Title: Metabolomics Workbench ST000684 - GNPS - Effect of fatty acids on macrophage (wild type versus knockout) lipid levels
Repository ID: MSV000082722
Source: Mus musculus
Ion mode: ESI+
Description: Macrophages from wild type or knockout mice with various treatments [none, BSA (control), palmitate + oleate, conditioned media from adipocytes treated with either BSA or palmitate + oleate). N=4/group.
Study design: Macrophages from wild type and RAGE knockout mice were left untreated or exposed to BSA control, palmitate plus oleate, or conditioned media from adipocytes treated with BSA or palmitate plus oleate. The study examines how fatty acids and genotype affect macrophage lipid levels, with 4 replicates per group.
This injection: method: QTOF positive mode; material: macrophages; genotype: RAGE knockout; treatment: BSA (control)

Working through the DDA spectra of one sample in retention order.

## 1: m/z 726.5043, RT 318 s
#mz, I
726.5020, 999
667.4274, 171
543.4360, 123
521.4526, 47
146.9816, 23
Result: Lipid PC 30:1 (C38H74NO8P, [M+Na]+); chains and positions are not fixed.
Assigned peaks: 146.9816 = C2H5NaO4P+ | 543.4360 = C33H60NaO4+ | 667.4274 = C35H65NaO8P+ loss of C3H9N | 726.5020 = C38H74NNaO8P+ precursor

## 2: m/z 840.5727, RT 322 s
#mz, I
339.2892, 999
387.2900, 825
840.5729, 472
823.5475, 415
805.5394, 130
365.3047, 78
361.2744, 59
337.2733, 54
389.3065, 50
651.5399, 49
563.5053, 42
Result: Ion C46H83NO10P+, likely [M+NH4]+ of C46H79O10P; structure open.
Assigned peaks: 337.2733 = C21H37O3+ | 339.2892 = C21H39O3+ | 361.2744 = C23H37O3+ | 365.3047 = C23H41O3+ | 387.2900 = C25H39O3+ | 805.5394 = C46H78O9P+ loss of H2O + NH3 | 823.5475 = C46H80O10P+ loss of NH3 | 840.5729 = C46H83NO10P+ precursor

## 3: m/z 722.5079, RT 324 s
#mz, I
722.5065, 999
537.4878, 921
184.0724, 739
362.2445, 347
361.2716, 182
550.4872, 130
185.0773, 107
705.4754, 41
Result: Precursor ion composition C41H73NO7P+; no structure assigned.
Assigned peaks: 184.0724 = C5H15NO4P+ | 361.2716 = C23H37O3+ | 362.2445 = C18H37NO4P+ | 537.4878 = C34H65O4+ | 722.5065 = C41H73NO7P+ precursor

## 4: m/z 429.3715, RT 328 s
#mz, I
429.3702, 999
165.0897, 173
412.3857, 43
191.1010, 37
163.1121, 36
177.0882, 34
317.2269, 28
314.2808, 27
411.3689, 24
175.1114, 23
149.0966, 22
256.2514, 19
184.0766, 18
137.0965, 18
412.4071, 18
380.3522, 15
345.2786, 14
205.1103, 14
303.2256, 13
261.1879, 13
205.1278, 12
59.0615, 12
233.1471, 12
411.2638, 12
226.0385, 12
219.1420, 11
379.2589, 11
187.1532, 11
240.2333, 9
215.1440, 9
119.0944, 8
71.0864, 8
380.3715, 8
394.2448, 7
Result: Composition C29H49O2+; not identified further.
Assigned peaks: 71.0864 = C5H11+ | 137.0965 = C9H13O+ | 149.0966 = C10H13O+ | 163.1121 = C11H15O+ | 165.0897 = C10H13O2+ | 175.1114 = C12H15O+ | 215.1440 = C15H19O+ | 345.2786 = C23H37O2+ loss of C6H12 | 429.3702 = C29H49O2+ precursor

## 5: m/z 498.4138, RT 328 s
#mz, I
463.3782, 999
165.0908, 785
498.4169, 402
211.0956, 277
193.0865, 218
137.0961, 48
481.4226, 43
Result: Ion C29H56NO5+, likely [M+NH4]+ of C29H52O5; structure open.
Assigned peaks: 137.0961 = C9H13O+ | 165.0908 = C10H13O2+ | 193.0865 = C11H13O3+ | 211.0956 = C11H15O4+ | 463.3782 = C29H51O4+ loss of H2O + NH3 | 498.4169 = C29H56NO5+ precursor

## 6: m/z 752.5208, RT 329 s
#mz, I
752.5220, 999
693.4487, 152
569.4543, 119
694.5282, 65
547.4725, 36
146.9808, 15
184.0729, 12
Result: Ion C40H76NNaO8P+, likely [M+Na]+ of C40H76NO8P; structure open. Class: Glycerophospholipids.
Assigned peaks: 146.9808 = C2H5NaO4P+ | 693.4487 = C37H67NaO8P+ loss of C3H9N | 752.5220 = C40H76NNaO8P+ precursor

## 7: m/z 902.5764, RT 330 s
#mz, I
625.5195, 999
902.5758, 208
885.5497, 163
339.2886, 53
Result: Ion C47H85NO13P+, likely [M+NH4]+ of C47H81O13P; structure open. Class: Glycerophospholipids.
Assigned peaks: 339.2886 = C21H39O3+ | 885.5497 = C47H82O13P+ loss of NH3 | 902.5758 = C47H85NO13P+ precursor

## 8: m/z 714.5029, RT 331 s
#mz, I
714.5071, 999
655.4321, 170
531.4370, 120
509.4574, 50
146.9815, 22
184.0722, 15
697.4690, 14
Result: Ion C37H74NNaO8P+, likely [M+Na]+ of C37H74NO8P; structure open.
Assigned peaks: 146.9815 = C2H5NaO4P+ | 509.4574 = C32H61O4+ | 655.4321 = C34H65NaO8P+ loss of C3H9N | 714.5071 = C37H74NNaO8P+ precursor

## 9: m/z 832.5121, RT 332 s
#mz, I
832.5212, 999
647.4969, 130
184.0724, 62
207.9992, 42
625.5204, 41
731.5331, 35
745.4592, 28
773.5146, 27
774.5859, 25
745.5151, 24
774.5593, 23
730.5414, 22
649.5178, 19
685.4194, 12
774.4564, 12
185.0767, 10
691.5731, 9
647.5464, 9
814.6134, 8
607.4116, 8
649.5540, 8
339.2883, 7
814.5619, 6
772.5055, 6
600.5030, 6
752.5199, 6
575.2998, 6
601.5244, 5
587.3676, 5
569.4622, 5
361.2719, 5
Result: Level 3: PS 40:8 | C46H74NO10P | [M+H]+.
Assigned peaks: 207.9992 = C5H7NO6P+ | 339.2883 = C21H39O3+ | 361.2719 = C23H37O3+ | 587.3676 = C31H56O8P+ | 607.4116 = C35H60O6P+ | 625.5204 = C41H69O4+ | 649.5178 = C43H69O4+ | 649.5540 = C44H73O3+ | 685.4194 = C40H62O7P+ | 745.5151 = C44H74O7P+ loss of C2HNO3

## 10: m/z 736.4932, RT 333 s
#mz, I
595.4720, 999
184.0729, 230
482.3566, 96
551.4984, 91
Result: Composition C41H71NO8P+; not identified further.
Assigned peaks: 184.0729 = C5H15NO4P+ | 595.4720 = C39H63O4+

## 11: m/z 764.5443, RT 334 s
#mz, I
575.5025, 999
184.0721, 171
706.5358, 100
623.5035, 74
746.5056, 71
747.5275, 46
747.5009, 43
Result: Lipid: PG 34:2 (C40H75O10P, [M+NH4]+).
Assigned peaks: 575.5025 = C37H67O4+ | 706.5358 = C38H77NO8P+ loss of C2H2O2

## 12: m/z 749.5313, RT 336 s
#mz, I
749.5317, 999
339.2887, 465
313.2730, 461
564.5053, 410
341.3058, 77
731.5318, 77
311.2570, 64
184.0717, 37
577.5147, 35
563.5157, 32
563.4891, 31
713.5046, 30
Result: Ion C40H78O10P+, likely [M+H]+ of C40H77O10P; structure open. Class: Glycerophospholipids.
Assigned peaks: 311.2570 = C19H35O3+ | 313.2730 = C19H37O3+ | 339.2887 = C21H39O3+ | 341.3058 = C21H41O3+ | 563.4891 = C32H67O7+ | 563.5157 = C33H72O4P+ | 577.5147 = C37H69O4+ | 749.5317 = C40H78O10P+ precursor

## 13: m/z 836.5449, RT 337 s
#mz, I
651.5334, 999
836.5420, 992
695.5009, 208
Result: Level 3: PS 40:6 | C46H78NO10P | [M+H]+.
Assigned peaks: 695.5009 = C40H72O7P+ | 836.5420 = C46H79NO10P+ precursor

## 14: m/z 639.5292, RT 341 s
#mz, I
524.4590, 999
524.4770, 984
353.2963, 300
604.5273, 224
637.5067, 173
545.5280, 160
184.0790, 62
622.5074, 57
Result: Unknown.

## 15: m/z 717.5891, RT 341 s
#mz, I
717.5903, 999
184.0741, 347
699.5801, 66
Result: sphingomyelin; SM 35:1;O2; C40H81N2O6P; [M+H]+.
Assigned peaks: 184.0741 = C5H15NO4P+ | 699.5801 = C40H80N2O5P+ loss of H2O | 717.5903 = C40H82N2O6P+ precursor

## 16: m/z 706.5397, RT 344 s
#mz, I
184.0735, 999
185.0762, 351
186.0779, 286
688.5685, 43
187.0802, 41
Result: Level 3: PC 30:0 | C38H76NO8P | [M+H]+.
Assigned peaks: 184.0735 = C5H15NO4P+

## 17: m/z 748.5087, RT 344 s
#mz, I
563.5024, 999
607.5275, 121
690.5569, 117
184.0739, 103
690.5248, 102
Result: Level 3: PS 33:1 | C39H74NO10P | [M+H]+.
Assigned peaks: 563.5024 = C36H67O4+ | 607.5275 = C38H71O5+

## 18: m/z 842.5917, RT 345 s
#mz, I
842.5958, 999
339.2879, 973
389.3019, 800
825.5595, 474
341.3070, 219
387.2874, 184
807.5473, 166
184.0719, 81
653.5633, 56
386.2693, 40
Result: Composition C46H85NO10P+; not identified further.
Assigned peaks: 184.0719 = C5H15NO4P+ | 339.2879 = C21H39O3+ | 341.3070 = C24H39N+• | 386.2693 = C24H36NO3+ | 387.2874 = C25H39O3+ | 389.3019 = C25H41O3+ | 653.5633 = C40H78O4P+ | 807.5473 = C46H80O9P+ loss of H2O + NH3 | 825.5595 = C46H82O10P+ loss of NH3 | 842.5958 = C46H85NO10P+ precursor
